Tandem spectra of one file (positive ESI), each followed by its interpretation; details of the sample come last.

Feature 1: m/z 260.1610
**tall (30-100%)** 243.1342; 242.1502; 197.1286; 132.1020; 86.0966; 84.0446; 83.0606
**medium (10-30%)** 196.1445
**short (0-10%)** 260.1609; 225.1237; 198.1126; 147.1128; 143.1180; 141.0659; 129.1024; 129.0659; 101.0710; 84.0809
C11H22N3O4+; most likely C11H21N3O4 as [M+H]+. No structure assigned. Estimated probability 0.99. It comes off at 0.7 min.
Ranked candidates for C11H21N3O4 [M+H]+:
Gln-Ile, CCC(C)C(NC(=O)C(N)CCC(N)=O)C(=O)O, p=10%
Gln-Leu, CC(C)CC(NC(=O)C(N)CCC(N)=O)C(=O)O, p=6%
not listed, p=84%
Fragment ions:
83.0606 C4H7N2+
84.0446 C4H6NO+
84.0809 C5H10N+
86.0966 C5H12N+
101.0710 C4H9N2O+
129.0659 C5H9N2O2+
132.1020 C6H14NO2+
196.1445 C10H18N3O+ loss of CH2O2 + H2O
197.1286 C10H17N2O2+ loss of CH5NO2
225.1237 C11H17N2O3+ loss of H2O + NH3
242.1502 C11H20N3O3+ loss of H2O
243.1342 C11H19N2O4+ loss of NH3
260.1609 C11H22N3O4+ precursor

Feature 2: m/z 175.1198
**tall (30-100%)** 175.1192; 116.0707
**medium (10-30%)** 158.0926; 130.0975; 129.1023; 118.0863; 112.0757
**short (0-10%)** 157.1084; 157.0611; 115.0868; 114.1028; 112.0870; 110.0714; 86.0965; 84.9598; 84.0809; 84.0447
The ion is C6H15N4O2+. Likely class: Carboxylic acids and derivatives. Estimated probability 1.00. It comes off at 0.6 min.
Fragment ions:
84.0809 C5H10N+ loss of CH5N3O2
112.0870 C5H10N3+ loss of CH5NO2
115.0868 C5H11N2O+ loss of CH4N2O
116.0707 C5H10NO2+ loss of CH5N3
118.0863 C5H12NO2+ loss of CH3N3
130.0975 C5H12N3O+ loss of CH3NO
157.1084 C6H13N4O+ loss of H2O
158.0926 C6H12N3O2+ loss of NH3
175.1192 C6H15N4O2+ precursor

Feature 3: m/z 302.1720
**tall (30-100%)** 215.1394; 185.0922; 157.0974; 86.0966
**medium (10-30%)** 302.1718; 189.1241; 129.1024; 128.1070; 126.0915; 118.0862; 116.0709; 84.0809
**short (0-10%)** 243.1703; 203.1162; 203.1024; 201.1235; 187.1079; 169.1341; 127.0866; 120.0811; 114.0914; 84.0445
C13H24N3O5+; most likely C13H23N3O5 as [M+H]+. No structure assigned. Estimated probability 0.99. It comes off at 0.6 min.
Fragment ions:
84.0445 C4H6NO+
84.0809 C5H10N+
86.0966 C5H12N+
114.0914 C6H12NO+
116.0709 C5H10NO2+
118.0862 C5H12NO2+
120.0811 C8H10N+
126.0915 C7H12NO+
127.0866 C6H11N2O+
128.1070 C7H14NO+
129.1024 C6H13N2O+
157.0974 C7H13N2O2+
169.1341 C9H17N2O+
185.0922 C8H13N2O3+
187.1079 C8H15N2O3+
189.1241 C8H17N2O3+
201.1235 C9H17N2O3+
203.1024 C8H15N2O4+ loss of C5H9NO
215.1394 C10H19N2O3+ loss of C3H5NO2
243.1703 C12H23N2O3+ loss of CHNO2
302.1718 C13H24N3O5+ precursor

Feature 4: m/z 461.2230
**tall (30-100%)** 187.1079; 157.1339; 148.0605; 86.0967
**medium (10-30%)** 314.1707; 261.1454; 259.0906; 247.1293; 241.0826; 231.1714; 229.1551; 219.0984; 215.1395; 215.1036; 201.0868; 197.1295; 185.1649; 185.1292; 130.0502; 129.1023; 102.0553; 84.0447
C19H33N4O9+; most likely C19H32N4O9 as [M+H]+. No structure assigned. Likely class: Polypeptides. Estimated probability 0.99. It comes off at 0.9 min.
Fragment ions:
84.0447 C4H6NO+
86.0967 C5H12N+
102.0553 C4H8NO2+
129.1023 C6H13N2O+
130.0502 C5H8NO3+
148.0605 C5H10NO4+
157.1339 C8H17N2O+
185.1292 C9H17N2O2+
185.1649 C10H21N2O+
187.1079 C8H15N2O3+
197.1295 C10H17N2O2+
201.0868 C8H13N2O4+
215.1036 C9H15N2O4+
215.1395 C10H19N2O3+
219.0984 C8H15N2O5+
229.1551 C11H21N2O3+
231.1714 C11H23N2O3+
241.0826 C10H13N2O5+
247.1293 C10H19N2O5+
261.1454 C11H21N2O5+
314.1707 C14H24N3O5+

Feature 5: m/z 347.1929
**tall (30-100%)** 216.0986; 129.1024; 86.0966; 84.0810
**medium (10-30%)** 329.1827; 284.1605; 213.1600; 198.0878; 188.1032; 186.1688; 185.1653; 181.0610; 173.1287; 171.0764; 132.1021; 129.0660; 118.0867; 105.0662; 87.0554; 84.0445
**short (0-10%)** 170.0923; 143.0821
C14H27N4O6+; most likely C14H26N4O6 as [M+H]+. No structure assigned. Estimated probability 0.99. It comes off at 1.1 min.
Fragment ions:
84.0445 C4H6NO+
84.0810 C5H10N+
86.0966 C5H12N+
87.0554 C3H7N2O+
105.0662 C3H9N2O2+
118.0867 C5H12NO2+
129.0660 C5H9N2O2+
129.1024 C6H13N2O+
132.1021 C6H14NO2+
143.0821 C6H11N2O2+
170.0923 C7H12N3O2+
171.0764 C7H11N2O3+
173.1287 C8H17N2O2+
181.0610 C8H9N2O3+
185.1653 C10H21N2O+
188.1032 C7H14N3O3+
198.0878 C8H12N3O3+
213.1600 C11H21N2O2+
216.0986 C8H14N3O4+
284.1605 C13H22N3O4+ loss of CH5NO2
329.1827 C14H25N4O5+ loss of H2O

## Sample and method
Sample origin: Bacillus subtilis
Instrument: Q Exactive
Study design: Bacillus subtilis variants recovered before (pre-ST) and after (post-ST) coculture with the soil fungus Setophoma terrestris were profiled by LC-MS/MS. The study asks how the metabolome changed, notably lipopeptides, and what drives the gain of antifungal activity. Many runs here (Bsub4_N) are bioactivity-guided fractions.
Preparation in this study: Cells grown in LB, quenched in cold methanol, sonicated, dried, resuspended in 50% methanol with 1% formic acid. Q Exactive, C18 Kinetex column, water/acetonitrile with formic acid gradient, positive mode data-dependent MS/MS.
Project: Bacillus-Fungus interaction IV
Accession: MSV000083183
